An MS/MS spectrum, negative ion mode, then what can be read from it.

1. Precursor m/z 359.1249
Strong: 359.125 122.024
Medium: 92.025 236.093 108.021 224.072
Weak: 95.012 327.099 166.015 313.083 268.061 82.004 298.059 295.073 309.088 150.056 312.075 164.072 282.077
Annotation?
Ion formula C18H19N2O6-; adduct and structure open.
Peaks:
m/z 122.024 C6H4NO2-
m/z 166.015 C7H4NO4-
m/z 224.072 C14H10NO2-
m/z 236.093 C12H14NO4-
m/z 268.061 C15H10NO4- (loss of C3H9NO2)
m/z 313.083 C16H13N2O5- (loss of C2H6O)
m/z 327.099 C17H15N2O5- (loss of CH4O)
m/z 359.125 precursor
